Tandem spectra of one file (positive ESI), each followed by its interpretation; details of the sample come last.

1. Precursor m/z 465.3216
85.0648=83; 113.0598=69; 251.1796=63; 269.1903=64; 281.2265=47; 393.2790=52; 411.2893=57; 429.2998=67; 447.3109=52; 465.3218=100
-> Peaks explained: 429.2998 C27H41O4+, 113.0598 C6H9O2+, 85.0648 C5H9O+. Composition C27H45O6+; not identified further. Estimated probability 0.99. Observed at 295 s.

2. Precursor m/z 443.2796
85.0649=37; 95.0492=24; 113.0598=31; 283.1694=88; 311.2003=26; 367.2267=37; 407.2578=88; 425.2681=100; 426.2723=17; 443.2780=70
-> Peaks explained: 425.2681 C27H37O4+, 407.2578 C27H35O3+, 367.2267 C24H31O3+, 283.1694 C19H23O2+. Composition C27H39O5+; not identified further. Estimated probability 1.00. Observed at 296 s.

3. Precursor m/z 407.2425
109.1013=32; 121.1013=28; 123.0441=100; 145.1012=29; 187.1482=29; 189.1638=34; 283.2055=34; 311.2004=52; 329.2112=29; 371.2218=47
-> Ion C23H35O6+, likely [M+H]+ of C23H34O6; structure open. Likely class: Prenol lipids. Estimated probability 0.96. Observed at 297 s.

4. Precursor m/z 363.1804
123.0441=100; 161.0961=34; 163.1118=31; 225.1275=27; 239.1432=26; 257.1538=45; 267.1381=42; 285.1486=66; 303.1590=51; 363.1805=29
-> Fragment formulas: 303.1590 C18H23O4+, 285.1486 C18H21O3+, 267.1381 C18H19O2+, 257.1538 C17H21O2+, 161.0961 C11H13O+, 123.0441 C7H7O2+. Ion C20H27O6+, likely [M+H]+ of C20H26O6; structure open. Estimated probability 0.95. Observed at 298 s.

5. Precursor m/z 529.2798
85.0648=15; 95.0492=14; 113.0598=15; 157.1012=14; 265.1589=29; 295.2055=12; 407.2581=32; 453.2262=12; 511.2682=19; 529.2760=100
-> No annotation. Observed at 298 s.

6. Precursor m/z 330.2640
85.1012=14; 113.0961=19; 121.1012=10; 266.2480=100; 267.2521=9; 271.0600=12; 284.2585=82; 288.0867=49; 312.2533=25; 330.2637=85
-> Ion C18H36NO4+, likely [M+H]+ of C18H35NO4; structure open. Estimated probability 0.97. Observed at 299 s.
Ranked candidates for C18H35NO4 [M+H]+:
  2-aminooctadecanedioic acid, NC(CCCCCCCCCCCCCCCC(=O)O)C(=O)O, p=19%
  other, p=81%

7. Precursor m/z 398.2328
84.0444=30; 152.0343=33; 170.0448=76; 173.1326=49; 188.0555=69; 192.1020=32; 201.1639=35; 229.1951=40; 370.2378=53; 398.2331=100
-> Composition C24H32NO4+; not identified further. Likely class: Pyrrolines. Estimated probability 0.94. Observed at 300 s.

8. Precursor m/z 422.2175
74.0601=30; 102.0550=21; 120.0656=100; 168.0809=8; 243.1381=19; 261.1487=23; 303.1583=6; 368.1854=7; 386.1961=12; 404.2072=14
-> Ion C22H32NO7+, likely [M+H]+ of C22H31NO7; structure open. Likely class: Carboxylic acids and derivatives. Estimated probability 0.88. Observed at 301 s.

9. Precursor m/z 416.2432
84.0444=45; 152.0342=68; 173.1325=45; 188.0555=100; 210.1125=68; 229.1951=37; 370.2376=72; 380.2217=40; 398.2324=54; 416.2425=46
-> Ion C24H34NO5+, likely [M+H]+ of C24H33NO5; structure open. Estimated probability 0.99. Observed at 302 s.

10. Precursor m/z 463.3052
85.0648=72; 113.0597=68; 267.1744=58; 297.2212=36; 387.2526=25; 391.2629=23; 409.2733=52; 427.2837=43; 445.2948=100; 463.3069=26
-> Composition C27H43O6+; not identified further. Likely class: Steroids and steroid derivatives. Estimated probability 1.00. Observed at 302 s.

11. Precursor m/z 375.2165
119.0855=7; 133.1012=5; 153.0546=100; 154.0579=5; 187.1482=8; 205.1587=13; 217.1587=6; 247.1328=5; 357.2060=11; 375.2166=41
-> Assigned ions: 357.2060 C22H29O4+, 205.1587 C14H21O+, 187.1482 C14H19+, 153.0546 C8H9O3+. Composition C22H31O5+; not identified further. Estimated probability 1.00. Observed at 302 s.

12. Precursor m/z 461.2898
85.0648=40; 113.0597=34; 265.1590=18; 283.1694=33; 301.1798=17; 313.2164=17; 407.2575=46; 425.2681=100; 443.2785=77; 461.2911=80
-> Composition C27H41O6+; not identified further. Estimated probability 1.00. Observed at 303 s.

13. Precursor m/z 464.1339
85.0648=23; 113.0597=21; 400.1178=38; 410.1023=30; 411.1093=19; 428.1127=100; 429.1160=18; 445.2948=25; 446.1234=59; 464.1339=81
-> Peaks explained: 446.1234 C25H20NO7+, 428.1127 C25H18NO6+, 410.1023 C25H16NO5+, 400.1178 C24H18NO5+, 113.0597 C6H9O2+, 85.0648 C5H9O+. Ion C25H22NO8+, likely [M+H]+ of C25H21NO8; structure open. Estimated probability 0.95. Observed at 306 s.
Ranked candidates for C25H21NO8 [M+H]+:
  Cc1cc2cc3c(c(O)c2c(=O)[nH]1)-c1c(c(O)c2oc4c(c(=O)c2c1O)C(O)CCC4O)CC3 (in silico), p=5%
  COc1c2c(c(O)c3c(=O)c4c(oc13)C(O)CCC4O)-c1c(cc3cc[nH]c(=O)c3c1O)CC2 (in silico), p=5%
  other, p=90%

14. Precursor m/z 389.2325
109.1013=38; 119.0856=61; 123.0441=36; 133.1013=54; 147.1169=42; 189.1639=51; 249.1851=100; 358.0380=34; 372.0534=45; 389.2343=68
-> Composition C23H33O5+; not identified further. Estimated probability 0.99. Observed at 307 s.

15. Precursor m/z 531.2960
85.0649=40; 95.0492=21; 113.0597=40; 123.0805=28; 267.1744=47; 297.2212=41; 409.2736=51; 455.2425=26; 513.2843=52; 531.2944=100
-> Composition C30H43O8+; not identified further. Estimated probability 0.98. Observed at 309 s.

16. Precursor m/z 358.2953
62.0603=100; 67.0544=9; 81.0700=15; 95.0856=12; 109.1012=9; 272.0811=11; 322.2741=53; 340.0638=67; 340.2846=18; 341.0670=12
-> Fragments: 340.2846 C20H38NO3+, 322.2741 C20H36NO2+, 62.0603 C2H8NO+. Composition C20H40NO4+; not identified further. Likely class: Organonitrogen compounds. Estimated probability 1.00. Observed at 309 s.

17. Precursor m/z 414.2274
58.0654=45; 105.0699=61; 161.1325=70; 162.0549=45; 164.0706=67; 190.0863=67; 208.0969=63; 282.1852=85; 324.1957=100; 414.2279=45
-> Ion C24H32NO5+, likely [M+H]+ of C24H31NO5; structure open. Estimated probability 0.79. Observed at 311 s.

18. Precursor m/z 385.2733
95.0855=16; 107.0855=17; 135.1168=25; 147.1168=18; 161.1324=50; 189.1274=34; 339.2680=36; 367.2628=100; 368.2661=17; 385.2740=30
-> Fragment formulas: 367.2628 C25H35O2+, 161.1324 C12H17+. Composition C25H37O3+; not identified further. Likely class: Steroids and steroid derivatives. Estimated probability 1.00. Observed at 312 s.

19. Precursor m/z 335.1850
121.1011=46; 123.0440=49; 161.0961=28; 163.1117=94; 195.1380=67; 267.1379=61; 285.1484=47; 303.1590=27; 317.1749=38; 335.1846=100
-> Composition C19H27O5+; not identified further. Estimated probability 1.00. Observed at 312 s.

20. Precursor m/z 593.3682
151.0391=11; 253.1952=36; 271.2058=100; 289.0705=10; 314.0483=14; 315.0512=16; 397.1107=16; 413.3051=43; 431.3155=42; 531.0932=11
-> Ion C33H53O9+, likely [M+H]+ of C33H52O9; structure open. Likely class: Steroids and steroid derivatives. Estimated probability 0.93. Observed at 313 s.

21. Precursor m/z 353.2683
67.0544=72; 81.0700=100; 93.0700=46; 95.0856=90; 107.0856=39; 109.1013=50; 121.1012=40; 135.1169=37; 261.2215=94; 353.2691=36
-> Lipid MG 18:3 (C21H36O4, [M+H]+); chains and positions are not fixed. Estimated probability 0.93. Observed at 313 s.

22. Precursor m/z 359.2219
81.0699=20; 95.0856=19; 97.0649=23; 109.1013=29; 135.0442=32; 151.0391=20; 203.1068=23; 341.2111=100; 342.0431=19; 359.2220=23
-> Fragments: 341.2111 C22H29O3+, 135.0442 C8H7O2+. Composition C22H31O4+; not identified further. Estimated probability 1.00. Observed at 313 s.

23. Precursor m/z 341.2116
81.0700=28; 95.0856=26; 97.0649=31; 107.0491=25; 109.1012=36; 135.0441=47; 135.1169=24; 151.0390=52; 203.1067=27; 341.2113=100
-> Fragments: 151.0390 C8H7O3+, 135.0441 C8H7O2+, 109.1012 C8H13+. Composition C22H29O3+; not identified further. Estimated probability 1.00. Observed at 314 s.

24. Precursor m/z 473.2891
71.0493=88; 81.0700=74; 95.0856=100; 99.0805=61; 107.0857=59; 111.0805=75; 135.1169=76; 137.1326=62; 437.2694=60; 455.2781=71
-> Composition C28H41O6+; not identified further. Estimated probability 0.95. Observed at 314 s.

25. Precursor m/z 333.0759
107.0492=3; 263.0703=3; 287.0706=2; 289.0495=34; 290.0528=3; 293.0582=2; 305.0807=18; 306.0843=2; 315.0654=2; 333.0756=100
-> Fragments: 315.0654 C20H11O4+, 305.0807 C19H13O4+, 287.0706 C19H11O3+, 263.0703 C17H11O3+. Composition C20H13O5+; not identified further. Estimated probability 0.99. Observed at 315 s.

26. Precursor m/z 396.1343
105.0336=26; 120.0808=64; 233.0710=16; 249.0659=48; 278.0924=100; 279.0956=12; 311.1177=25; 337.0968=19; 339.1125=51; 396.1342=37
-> Putatively 6'-methyl-3-phenylspiro[oxirane-2,7'-quinazolino[3,2-a][1,4]benzodiazepine]-5',13'-dione (C24H17N3O3, [M+H]+): C1(=O)c2ccccc2-n2c(nc3ccccc3c2=O)C2(OC2c2ccccc2)N1C. Observed at 316 s.

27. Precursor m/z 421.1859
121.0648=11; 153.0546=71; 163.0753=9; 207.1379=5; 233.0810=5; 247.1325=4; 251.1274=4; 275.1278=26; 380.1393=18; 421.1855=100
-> Ion C22H29O8+, likely [M+H]+ of C22H28O8; structure open. Estimated probability 0.99. Observed at 316 s.
Ranked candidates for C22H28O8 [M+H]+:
  Emerone A, Cc1oc(=O)c2c(c1C)OC1(C)C(O)C(=O)C3(O)C(C)(C)C(=O)CC3(O)C(C)C1C2, p=14%
  Aspertetranone C, Cc1oc(=O)c2c(c1C)OC1(C)C(C2)C(C)C2(O)CC(=O)C(C)(C)C(=O)C2(O)C1O, p=9%
  other, p=77%

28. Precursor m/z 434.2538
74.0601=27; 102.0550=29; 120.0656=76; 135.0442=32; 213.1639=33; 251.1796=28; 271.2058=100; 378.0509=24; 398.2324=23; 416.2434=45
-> Main product ions: 416.2434 C24H34NO5+, 271.2058 C19H27O+, 213.1639 C16H21+, 135.0442 C8H7O2+, 120.0656 C4H10NO3+, 102.0550 C4H8NO2+. Ion C24H36NO6+, likely [M+H]+ of C24H35NO6; structure open. Estimated probability 0.89. Observed at 317 s.

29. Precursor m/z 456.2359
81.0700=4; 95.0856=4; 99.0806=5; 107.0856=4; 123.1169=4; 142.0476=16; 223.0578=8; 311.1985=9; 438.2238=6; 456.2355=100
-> Ion C24H35NNaO6+, likely [M+Na]+ of C24H35NO6; structure open. Estimated probability 0.94. Observed at 317 s.

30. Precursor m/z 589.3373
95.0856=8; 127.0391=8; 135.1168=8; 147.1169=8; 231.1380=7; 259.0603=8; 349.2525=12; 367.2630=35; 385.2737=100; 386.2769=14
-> Ion C33H49O9+, likely [M+H]+ of C33H48O9; structure open. Estimated probability 0.91. Observed at 317 s.

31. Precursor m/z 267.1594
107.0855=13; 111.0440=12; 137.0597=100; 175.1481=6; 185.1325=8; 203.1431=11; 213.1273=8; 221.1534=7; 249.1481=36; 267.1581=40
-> Composition C15H23O4+; not identified further. Estimated probability 1.00. Observed at 318 s.

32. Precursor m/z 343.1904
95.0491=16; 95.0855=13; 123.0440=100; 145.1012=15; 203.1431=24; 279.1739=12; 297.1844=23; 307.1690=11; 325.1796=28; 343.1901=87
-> Composition C21H27O4+; not identified further. Estimated probability 1.00. Observed at 319 s.

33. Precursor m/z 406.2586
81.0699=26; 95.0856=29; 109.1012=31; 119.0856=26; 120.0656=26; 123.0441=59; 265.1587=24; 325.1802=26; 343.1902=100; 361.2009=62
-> Composition C23H36NO5+; not identified further. Likely class: Prenol lipids. Estimated probability 0.99. Observed at 319 s.

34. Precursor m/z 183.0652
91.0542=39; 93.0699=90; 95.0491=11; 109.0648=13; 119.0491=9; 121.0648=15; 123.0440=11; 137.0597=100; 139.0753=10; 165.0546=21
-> Assigned ions: 165.0546 C9H9O3+, 137.0597 C8H9O2+, 121.0648 C8H9O+, 109.0648 C7H9O+, 93.0699 C7H9+, 91.0542 C7H7+. Composition C9H11O4+; not identified further. Estimated probability 1.00. Observed at 320 s.

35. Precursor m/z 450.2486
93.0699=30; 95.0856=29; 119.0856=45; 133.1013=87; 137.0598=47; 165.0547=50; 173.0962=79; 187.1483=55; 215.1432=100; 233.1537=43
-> Ion C24H36NO7+, likely [M+NH4]+ of C24H32O7; structure open. Estimated probability 0.94. Observed at 322 s.

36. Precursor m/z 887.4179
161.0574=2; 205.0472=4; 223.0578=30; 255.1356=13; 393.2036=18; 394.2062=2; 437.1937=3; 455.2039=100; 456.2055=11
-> No confident match or formula. Observed at 323 s.

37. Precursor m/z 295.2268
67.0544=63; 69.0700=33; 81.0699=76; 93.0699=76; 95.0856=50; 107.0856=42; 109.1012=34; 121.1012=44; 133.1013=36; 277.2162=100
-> Composition C18H31O3+; not identified further. Estimated probability 1.00. Observed at 323 s.

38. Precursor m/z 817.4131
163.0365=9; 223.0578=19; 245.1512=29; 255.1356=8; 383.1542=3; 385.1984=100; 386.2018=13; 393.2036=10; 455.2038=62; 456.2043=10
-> No confident match or formula. Observed at 323 s.

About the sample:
Organism or sample type: Alternaria
MS platform: Q Exactive
Method: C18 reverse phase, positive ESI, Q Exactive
Extract: ethyl acetate
Time: 3 weeks
Material: fungal culture extract
Data set: Chemical and Genetic Fungal Diversity
Repository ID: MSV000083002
